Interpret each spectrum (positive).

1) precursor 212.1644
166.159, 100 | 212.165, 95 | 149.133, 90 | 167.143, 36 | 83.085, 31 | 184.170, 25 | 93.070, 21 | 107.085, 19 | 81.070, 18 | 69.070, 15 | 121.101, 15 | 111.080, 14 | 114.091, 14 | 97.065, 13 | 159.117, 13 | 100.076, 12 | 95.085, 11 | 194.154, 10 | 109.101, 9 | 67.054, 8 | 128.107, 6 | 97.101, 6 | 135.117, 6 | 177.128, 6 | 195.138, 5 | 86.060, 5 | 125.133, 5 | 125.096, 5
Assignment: Ion formula C12H22NO2+; adduct and structure open. RT 10.4 min.
Peak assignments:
  212.165 C12H22NO2+ precursor
  195.138 C12H19O2+ (loss of NH3)
  194.154 C12H20NO+ (loss of H2O)
  184.170 C11H22NO+ (loss of CO)
  177.128 C12H17O+ (loss of H2O + NH3)
  167.143 C11H19O+ (loss of CH3NO)
  166.159 C11H20N+ (loss of CH2O2)
  159.117 C12H15+ (loss of 2 H2O + NH3)
  149.133 C11H17+ (loss of CH5NO2)
  135.117 C10H15+ (loss of C2H7NO2)
  128.107 C7H14NO+ (loss of C5H8O)
  125.133 C9H17+ (loss of C3H5NO2)
  125.096 C8H13O+ (loss of C4H9NO)
  121.101 C9H13+ (loss of C3H9NO2)
  114.091 C6H12NO+ (loss of C6H10O)
  111.080 C7H11O+ (loss of C5H11NO)
  109.101 C8H13+ (loss of C4H9NO2)
  107.085 C8H11+ (loss of C4H11NO2)
  100.076 C5H10NO+ (loss of C7H12O)
  97.101 C7H13+ (loss of C5H9NO2)
  97.065 C6H9O+ (loss of C6H13NO)
  95.085 C7H11+ (loss of C5H11NO2)
  93.070 C7H9+ (loss of C5H13NO2)
  86.060 C4H8NO+ (loss of C8H14O)
  83.085 C6H11+ (loss of C6H11NO2)
  81.070 C6H9+ (loss of C6H13NO2)
  69.070 C5H9+ (loss of C7H13NO2)
  67.054 C5H7+ (loss of C7H15NO2)
Chance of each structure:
  0.16 azacyclotridecane-2,13-dione, O=C1CCCCCCCCCCC(=O)N1 as [M+H]+
  0.09 12-amino-12-oxododecanoic acid, NC(=O)CCCCCCCCCCC(=O)O as [M+H-H2O]+ (in silico)
  0.75 not listed

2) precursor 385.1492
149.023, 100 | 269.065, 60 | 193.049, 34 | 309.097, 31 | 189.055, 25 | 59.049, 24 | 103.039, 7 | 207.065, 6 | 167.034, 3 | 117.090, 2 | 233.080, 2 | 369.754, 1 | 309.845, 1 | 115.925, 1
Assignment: Ion C18H25O9+, likely [M+H]+ of C18H24O9; structure open. Class: Benzene and substituted derivatives. RT 10.5 min.
Peak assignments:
  309.097 C15H17O7+ (loss of C3H8O2)
  269.065 C12H13O7+ (loss of C6H12O2)
  207.065 C11H11O4+ (loss of C7H14O5)
  193.049 C10H9O4+ (loss of C8H16O5)
  189.055 C11H9O3+ (loss of C7H16O6)
  149.023 C8H5O3+
  103.039 C4H7O3+
  59.049 C3H7O+

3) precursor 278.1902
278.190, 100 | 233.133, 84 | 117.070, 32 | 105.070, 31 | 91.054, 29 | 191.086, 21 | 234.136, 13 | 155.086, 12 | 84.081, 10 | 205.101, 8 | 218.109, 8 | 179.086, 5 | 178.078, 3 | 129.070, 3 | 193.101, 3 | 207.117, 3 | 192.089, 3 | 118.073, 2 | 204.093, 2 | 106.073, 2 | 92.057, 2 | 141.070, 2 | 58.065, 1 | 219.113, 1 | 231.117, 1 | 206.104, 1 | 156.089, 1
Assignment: [M+H]+ of Amitriptyline (C20H23N); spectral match. CN(C)CCC=C1c2ccccc2CCc2ccccc21. RT 10.2 min.
Peak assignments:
  278.190 C20H24N+ precursor
  233.133 C18H17+ (loss of C2H7N)
  207.117 C16H15+ from *C=C1c2ccccc2CCc2ccccc21
  205.101 C16H13+ from *C=C1c2ccccc2CCc2ccccc21
  193.101 C15H13+ (loss of C5H11N)
  191.086 C15H11+ (loss of C5H13N)
  179.086 C14H11+ (loss of C6H13N)
  155.086 C12H11+ (loss of C8H13N)
  141.070 C11H9+ (loss of C9H15N)
  129.070 C10H9+ (loss of C10H15N)
  117.070 C9H9+ (loss of C11H15N)
  105.070 C8H9+ (loss of C12H15N)
  91.054 C7H7+ benzyl/tropylium
  84.081 C5H10N+ (loss of C15H14)
  58.065 C3H8N+ dimethyliminium

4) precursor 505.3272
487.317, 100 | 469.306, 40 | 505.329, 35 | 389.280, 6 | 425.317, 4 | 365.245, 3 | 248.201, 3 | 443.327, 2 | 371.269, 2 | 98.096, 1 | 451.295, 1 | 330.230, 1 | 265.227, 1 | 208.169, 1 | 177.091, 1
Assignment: Ion formula C28H45N2O6+; adduct and structure open. RT 10.4 min.
Peak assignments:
  505.329 C28H45N2O6+ precursor
  487.317 C28H43N2O5+ (loss of H2O)
  469.306 C28H41N2O4+ (loss of 2 H2O)
  389.280 C23H37N2O3+ (loss of C5H8O3)

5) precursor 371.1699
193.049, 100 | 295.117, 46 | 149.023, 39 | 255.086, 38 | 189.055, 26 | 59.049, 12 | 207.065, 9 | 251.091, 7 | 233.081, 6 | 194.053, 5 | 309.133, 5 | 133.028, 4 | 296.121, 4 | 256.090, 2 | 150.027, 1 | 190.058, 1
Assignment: Ion C18H27O8+, likely [M+H]+ of C18H26O8; structure open. Class: Benzene and substituted derivatives. RT 10.1 min.
Peak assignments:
  309.133 C16H21O6+ (loss of C2H6O2)
  295.117 C15H19O6+ (loss of C3H8O2)
  255.086 C12H15O6+ (loss of C6H12O2)
  251.091 C13H15O5+ (loss of C5H12O3)
  207.065 C11H11O4+ (loss of C7H16O4)
  193.049 C10H9O4+ (loss of C8H18O4)
  189.055 C11H9O3+ (loss of C7H18O5)
  149.023 C8H5O3+
  133.028 C8H5O2+
  59.049 C3H7O+

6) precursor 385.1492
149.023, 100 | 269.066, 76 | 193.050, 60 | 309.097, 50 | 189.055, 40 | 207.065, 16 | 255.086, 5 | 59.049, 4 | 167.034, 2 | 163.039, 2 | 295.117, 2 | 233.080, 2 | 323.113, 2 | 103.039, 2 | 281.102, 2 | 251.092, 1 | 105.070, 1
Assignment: Ion C18H25O9+, likely [M+H]+ of C18H24O9; structure open. RT 10.4 min.
Peak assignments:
  309.097 C15H17O7+ (loss of C3H8O2)
  269.066 C12H13O7+ (loss of C6H12O2)
  255.086 C12H15O6+ (loss of C6H10O3)
  207.065 C11H11O4+ (loss of C7H14O5)
  193.050 C10H9O4+ (loss of C8H16O5)
  189.055 C11H9O3+ (loss of C7H16O6)
  149.023 C8H5O3+

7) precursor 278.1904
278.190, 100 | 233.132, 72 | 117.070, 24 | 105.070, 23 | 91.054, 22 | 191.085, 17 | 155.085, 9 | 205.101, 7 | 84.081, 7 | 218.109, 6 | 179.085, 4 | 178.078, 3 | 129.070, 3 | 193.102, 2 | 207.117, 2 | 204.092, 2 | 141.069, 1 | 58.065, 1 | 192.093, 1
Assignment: Putatively Amitriptyline (C20H23N, [M+H]+): CN(C)CCC=C1c2ccccc2CCc2ccccc21. RT 10.4 min.
Peak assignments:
  278.190 C20H24N+ precursor
  233.132 C18H17+ (loss of C2H7N)
  207.117 C16H15+ from *C=C1c2ccccc2CCc2ccccc21
  205.101 C16H13+ from *C=C1c2ccccc2CCc2ccccc21
  193.102 C15H13+ (loss of C5H11N)
  191.085 C15H11+ (loss of C5H13N)
  179.085 C14H11+ (loss of C6H13N)
  155.085 C12H11+ (loss of C8H13N)
  141.069 C11H9+ (loss of C9H15N)
  129.070 C10H9+ (loss of C10H15N)
  117.070 C9H9+ (loss of C11H15N)
  105.070 C8H9+ (loss of C12H15N)
  91.054 C7H7+ benzyl/tropylium
  84.081 C5H10N+ (loss of C15H14)
  58.065 C3H8N+ dimethyliminium

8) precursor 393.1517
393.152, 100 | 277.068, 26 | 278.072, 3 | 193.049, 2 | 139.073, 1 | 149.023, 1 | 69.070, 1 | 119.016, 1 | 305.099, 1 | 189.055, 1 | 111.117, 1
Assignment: Ion C18H26NaO8+, likely [M+Na]+ of C18H26O8; structure open. RT 10.2 min.
Peak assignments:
  393.152 C18H26NaO8+ precursor
  277.068 C12H14NaO6+ (loss of C6H12O2)
  193.049 C10H9O4+
  149.023 C8H5O3+
  139.073 C6H12NaO2+

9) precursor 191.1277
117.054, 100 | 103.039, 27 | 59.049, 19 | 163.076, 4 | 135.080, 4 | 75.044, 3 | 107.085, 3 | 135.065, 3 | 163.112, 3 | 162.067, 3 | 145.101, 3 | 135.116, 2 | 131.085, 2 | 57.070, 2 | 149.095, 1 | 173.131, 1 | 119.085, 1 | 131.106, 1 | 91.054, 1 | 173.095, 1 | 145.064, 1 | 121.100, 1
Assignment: Ion C9H19O4+, likely [M+H]+ of C9H18O4; structure open. RT 10.2 min.
Peak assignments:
  117.054 C5H9O3+ (loss of C4H10O)
  103.039 C4H7O3+ (loss of C5H12O)
  59.049 C3H7O+ (loss of C6H12O3)

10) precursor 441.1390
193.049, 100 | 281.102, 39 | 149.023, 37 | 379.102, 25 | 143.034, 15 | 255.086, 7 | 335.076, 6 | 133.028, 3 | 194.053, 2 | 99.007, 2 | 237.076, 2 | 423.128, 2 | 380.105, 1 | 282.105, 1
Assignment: Ion formula C20H25O11+; adduct and structure open. RT 10.1 min.
Peak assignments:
  379.102 C18H19O9+ (loss of C2H6O2)
  335.076 C16H15O8+ (loss of C4H10O3)
  281.102 C14H17O6+ (loss of C6H8O5)
  255.086 C12H15O6+ (loss of C8H10O5)
  193.049 C10H9O4+
  149.023 C8H5O3+
  143.034 C6H7O4+

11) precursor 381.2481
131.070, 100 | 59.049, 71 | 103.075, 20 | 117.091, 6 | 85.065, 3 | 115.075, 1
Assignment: Ion C18H37O8+, likely [M+H]+ of C18H36O8; structure open. RT 10.3 min.
Peak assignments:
  131.070 C6H11O3+
  117.091 C6H13O2+
  103.075 C5H11O2+
  59.049 C3H7O+
Chance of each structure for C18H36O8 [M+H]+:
  0.18 CC(O)COC(C)COC(C)COC(C)COC(C)COC(C)C(=O)O (in silico)
  0.05 CC(O)COC(C)COC(C)COC(C)C(=O)OC(C)COC(C)CO
  0.03 CC(O)COC(C)COC(C)COC(C)COC(C)COCCC(=O)O
  0.74 not listed

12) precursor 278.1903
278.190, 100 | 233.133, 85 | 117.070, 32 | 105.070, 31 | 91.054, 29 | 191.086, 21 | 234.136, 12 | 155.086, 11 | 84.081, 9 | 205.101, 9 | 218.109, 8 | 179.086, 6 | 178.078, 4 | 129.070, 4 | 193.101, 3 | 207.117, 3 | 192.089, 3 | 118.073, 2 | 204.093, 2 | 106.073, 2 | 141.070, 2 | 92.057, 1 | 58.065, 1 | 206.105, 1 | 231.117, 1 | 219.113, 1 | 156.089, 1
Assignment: C20H23N, seen as [M+H]+. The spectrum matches Amitriptyline, c1ccc2c(c1)CCc1ccccc1C2=CCCN(C)C (MSI level 2). RT 10.1 min.
Peak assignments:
  278.190 C20H24N+ precursor
  233.133 C18H17+ (loss of C2H7N)
  207.117 C16H15+ from *C=C1c2ccccc2CCc2ccccc21
  205.101 C16H13+ from *C=C1c2ccccc2CCc2ccccc21
  193.101 C15H13+ (loss of C5H11N)
  191.086 C15H11+ (loss of C5H13N)
  179.086 C14H11+ (loss of C6H13N)
  155.086 C12H11+ (loss of C8H13N)
  141.070 C11H9+ (loss of C9H15N)
  129.070 C10H9+ (loss of C10H15N)
  117.070 C9H9+ (loss of C11H15N)
  105.070 C8H9+ (loss of C12H15N)
  91.054 C7H7+ benzyl/tropylium
  84.081 C5H10N+ (loss of C15H14)
  58.065 C3H8N+ dimethyliminium

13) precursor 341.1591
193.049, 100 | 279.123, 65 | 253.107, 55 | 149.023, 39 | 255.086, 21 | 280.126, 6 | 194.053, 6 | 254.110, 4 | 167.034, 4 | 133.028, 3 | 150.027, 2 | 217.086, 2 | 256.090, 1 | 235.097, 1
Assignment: Ion C17H25O7+, likely [M+H]+ of C17H24O7; structure open. RT 10.8 min.
Peak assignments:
  279.123 C15H19O5+ (loss of C2H6O2)
  255.086 C12H15O6+ (loss of C5H10O)
  253.107 C13H17O5+ (loss of C4H8O2)
  193.049 C10H9O4+ (loss of C7H16O3)
  167.034 C8H7O4+ (loss of C9H18O3)
  149.023 C8H5O3+ (loss of C9H20O4)

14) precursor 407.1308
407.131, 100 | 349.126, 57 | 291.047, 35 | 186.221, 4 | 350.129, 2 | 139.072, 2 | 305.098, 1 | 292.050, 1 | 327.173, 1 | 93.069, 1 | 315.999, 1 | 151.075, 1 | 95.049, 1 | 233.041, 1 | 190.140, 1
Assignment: Ion C18H24NaO9+, likely [M+Na]+ of C18H24O9; structure open. Class: Benzene and substituted derivatives. RT 10.5 min.
Peak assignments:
  407.131 C18H24NaO9+ precursor
  349.126 C16H22NaO7+ (loss of C2H2O2)
  291.047 C12H12NaO7+ (loss of C6H12O2)

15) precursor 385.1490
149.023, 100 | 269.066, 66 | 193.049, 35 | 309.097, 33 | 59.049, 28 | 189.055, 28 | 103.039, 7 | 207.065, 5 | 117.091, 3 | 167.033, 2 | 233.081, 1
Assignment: Ion C18H25O9+, likely [M+H]+ of C18H24O9; structure open. Class: Benzene and substituted derivatives. RT 10.5 min.
Peak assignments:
  309.097 C15H17O7+ (loss of C3H8O2)
  269.066 C12H13O7+ (loss of C6H12O2)
  207.065 C11H11O4+ (loss of C7H14O5)
  193.049 C10H9O4+ (loss of C8H16O5)
  189.055 C11H9O3+ (loss of C7H16O6)
  149.023 C8H5O3+
  103.039 C4H7O3+
  59.049 C3H7O+

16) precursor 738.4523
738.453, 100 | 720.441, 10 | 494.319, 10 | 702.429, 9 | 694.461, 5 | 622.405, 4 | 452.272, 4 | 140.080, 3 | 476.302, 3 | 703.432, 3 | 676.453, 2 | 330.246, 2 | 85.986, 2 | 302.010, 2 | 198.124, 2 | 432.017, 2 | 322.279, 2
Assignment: C40H58F2N7O4+ fits the precursor and fragments; [M+H]+ of C40H57F2N7O4. Structure not assigned. RT 10.7 min.
Peak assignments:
  738.453 C40H58F2N7O4+ precursor
  720.441 C40H56F2N7O3+ (loss of H2O)
  702.429 C40H54F2N7O2+ (loss of 2 H2O)
  694.461 C39H58F2N7O2+ (loss of CO2)
  676.453 C38H58N7O4+ (loss of C2F2)
  494.319 C27H42F2N3O3+
  330.246 C16H30F2N5+
  198.124 C9H16N3O2+

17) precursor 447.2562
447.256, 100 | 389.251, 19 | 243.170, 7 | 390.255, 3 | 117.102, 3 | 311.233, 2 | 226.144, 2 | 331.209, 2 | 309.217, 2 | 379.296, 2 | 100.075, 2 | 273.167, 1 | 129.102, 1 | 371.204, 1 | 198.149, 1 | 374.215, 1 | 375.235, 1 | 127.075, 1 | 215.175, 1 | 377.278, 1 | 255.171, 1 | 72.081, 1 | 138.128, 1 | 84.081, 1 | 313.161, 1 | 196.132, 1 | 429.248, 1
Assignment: Ion C20H40NaO9+, likely [M+Na]+ of C20H40O9; structure open. RT 10.6 min.
Peak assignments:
  447.256 C20H40NaO9+ precursor
  389.251 C18H38NaO7+ (loss of C2H2O2)
  375.235 C17H36NaO7+ (loss of C3H4O2)
  371.204 C17H32NaO7+ (loss of C3H8O2)
  331.209 C15H32NaO6+ (loss of C5H8O3)
  273.167 C12H26NaO5+ (loss of C8H14O4)
  127.075 C7H11O2+
Chance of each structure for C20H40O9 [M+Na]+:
  0.05 CC(O)COC(C)COC(C)COC(C)COC(C)COC(C)COCC(=O)O (in silico)
  0.05 CC(CO)OCC(C)OCC(C)OCC(C)OCC(C)OCC(C)OCC(=O)O (in silico)
  0.03 O=C(O)COCCCOCCCOCCCOCCCOCCCOCCCO (in silico)
  0.87 not listed

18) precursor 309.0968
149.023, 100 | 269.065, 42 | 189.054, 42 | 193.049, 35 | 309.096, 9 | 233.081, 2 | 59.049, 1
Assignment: Ion formula C15H17O7+; adduct and structure open. RT 10.5 min.
Peak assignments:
  309.096 C15H17O7+ precursor
  269.065 C12H13O7+ (loss of C3H4)
  193.049 C10H9O4+ (loss of C5H8O3)
  189.054 C11H9O3+ (loss of C4H8O4)
  149.023 C8H5O3+ (loss of C7H12O4)

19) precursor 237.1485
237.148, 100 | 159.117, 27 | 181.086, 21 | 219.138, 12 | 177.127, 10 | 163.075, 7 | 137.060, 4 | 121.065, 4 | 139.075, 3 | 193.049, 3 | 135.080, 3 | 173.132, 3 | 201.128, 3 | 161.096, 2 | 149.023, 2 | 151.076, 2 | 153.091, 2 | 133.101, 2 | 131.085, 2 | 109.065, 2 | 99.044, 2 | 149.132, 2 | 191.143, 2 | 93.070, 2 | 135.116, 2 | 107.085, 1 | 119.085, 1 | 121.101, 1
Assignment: Ion formula C14H21O3+; adduct and structure open. RT 10.1 min.
Peak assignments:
  237.148 C14H21O3+ precursor
  219.138 C14H19O2+ (loss of H2O)
  201.128 C14H17O+ (loss of 2 H2O)
  191.143 C13H19O+ (loss of CH2O2)
  181.086 C10H13O3+ (loss of C4H8)
  177.127 C12H17O+ (loss of C2H4O2)
  173.132 C13H17+ (loss of CH2O2 + H2O)
  163.075 C10H11O2+ (loss of C4H10O)
  161.096 C11H13O+ (loss of C3H8O2)
  159.117 C12H15+ (loss of C2H6O3)
  153.091 C9H13O2+ (loss of C5H8O)
  151.076 C9H11O2+ (loss of C5H10O)
  149.132 C11H17+ (loss of C3H4O3)
  139.075 C8H11O2+ (loss of C6H10O)
  137.060 C8H9O2+ (loss of C6H12O)
  135.116 C10H15+ (loss of C4H6O3)
  135.080 C9H11O+ (loss of C5H10O2)
  133.101 C10H13+ (loss of C4H8O3)
  131.085 C10H11+ (loss of C4H10O3)
  121.101 C9H13+ (loss of C5H8O3)
  121.065 C8H9O+ (loss of C6H12O2)
  119.085 C9H11+ (loss of C5H10O3)
  109.065 C7H9O+ (loss of C7H12O2)
  107.085 C8H11+ (loss of C6H10O3)
  99.044 C5H7O2+ (loss of C9H14O)
  93.070 C7H9+ (loss of C7H12O3)

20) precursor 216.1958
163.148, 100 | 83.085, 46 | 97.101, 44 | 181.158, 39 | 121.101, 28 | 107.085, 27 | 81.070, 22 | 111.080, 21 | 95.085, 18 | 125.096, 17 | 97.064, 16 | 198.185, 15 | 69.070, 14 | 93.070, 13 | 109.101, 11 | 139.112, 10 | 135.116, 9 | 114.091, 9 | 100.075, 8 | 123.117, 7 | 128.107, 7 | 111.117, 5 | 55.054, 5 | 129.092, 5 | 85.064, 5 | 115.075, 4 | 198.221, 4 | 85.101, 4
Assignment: Ion formula C12H26NO2+; adduct and structure open. RT 10.7 min.
Peak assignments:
  198.185 C12H24NO+ (loss of H2O)
  181.158 C12H21O+ (loss of H2O + NH3)
  163.148 C12H19+ (loss of 2 H2O + NH3)
  139.112 C9H15O+ (loss of C3H11NO)
  135.116 C10H15+ (loss of C2H11NO2)
  129.092 C7H13O2+ (loss of C5H13N)
  128.107 C7H14NO+ (loss of C5H12O)
  123.117 C9H15+ (loss of C3H11NO2)
  121.101 C9H13+ (loss of C3H13NO2)
  115.075 C6H11O2+ (loss of C6H15N)
  114.091 C6H12NO+ (loss of C6H14O)
  111.117 C8H15+ (loss of C4H11NO2)
  111.080 C7H11O+ (loss of C5H15NO)
  109.101 C8H13+ (loss of C4H13NO2)
  107.085 C8H11+ (loss of C4H15NO2)
  100.075 C5H10NO+ (loss of C7H16O)
  97.101 C7H13+ (loss of C5H13NO2)
  97.064 C6H9O+ (loss of C6H17NO)
  95.085 C7H11+ (loss of C5H15NO2)
  93.070 C7H9+ (loss of C5H17NO2)
  85.101 C6H13+ (loss of C6H13NO2)
  85.064 C5H9O+ (loss of C7H17NO)
  83.085 C6H11+ (loss of C6H15NO2)
  81.070 C6H9+ (loss of C6H17NO2)
  69.070 C5H9+ (loss of C7H17NO2)
  55.054 C4H7+ (loss of C8H19NO2)

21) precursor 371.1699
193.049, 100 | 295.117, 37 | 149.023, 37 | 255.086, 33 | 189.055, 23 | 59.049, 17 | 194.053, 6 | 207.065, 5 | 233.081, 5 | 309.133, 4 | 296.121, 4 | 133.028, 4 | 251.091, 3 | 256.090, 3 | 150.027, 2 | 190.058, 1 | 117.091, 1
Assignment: Ion C18H27O8+, likely [M+H]+ of C18H26O8; structure open. RT 10.1 min.
Peak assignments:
  309.133 C16H21O6+ (loss of C2H6O2)
  295.117 C15H19O6+ (loss of C3H8O2)
  255.086 C12H15O6+ (loss of C6H12O2)
  207.065 C11H11O4+ (loss of C7H16O4)
  193.049 C10H9O4+ (loss of C8H18O4)
  189.055 C11H9O3+ (loss of C7H18O5)
  149.023 C8H5O3+
  59.049 C3H7O+

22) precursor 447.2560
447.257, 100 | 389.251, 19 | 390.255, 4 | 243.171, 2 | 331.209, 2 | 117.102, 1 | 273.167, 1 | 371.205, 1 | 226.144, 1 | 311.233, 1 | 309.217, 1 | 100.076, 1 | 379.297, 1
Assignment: Ion C20H40NaO9+, likely [M+Na]+ of C20H40O9; structure open. RT 10.8 min.
Peak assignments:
  447.257 C20H40NaO9+ precursor
  389.251 C18H38NaO7+ (loss of C2H2O2)
  331.209 C15H32NaO6+ (loss of C5H8O3)
  273.167 C12H26NaO5+ (loss of C8H14O4)
Chance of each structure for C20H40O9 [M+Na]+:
  0.05 CC(O)COC(C)COC(C)COC(C)COC(C)COC(C)COCC(=O)O (in silico)
  0.05 CC(CO)OCC(C)OCC(C)OCC(C)OCC(C)OCC(C)OCC(=O)O (in silico)
  0.03 O=C(O)COCCCOCCCOCCCOCCCOCCCOCCCO (in silico)
  0.87 not listed

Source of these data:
Source given for the study: environmental samples
Mass spectrometer: Q Exactive
Preparation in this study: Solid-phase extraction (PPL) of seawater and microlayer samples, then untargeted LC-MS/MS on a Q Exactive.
This injection: extract: solid-phase extraction (PPL); material: filter; setting: seaspray mesocosm
Study: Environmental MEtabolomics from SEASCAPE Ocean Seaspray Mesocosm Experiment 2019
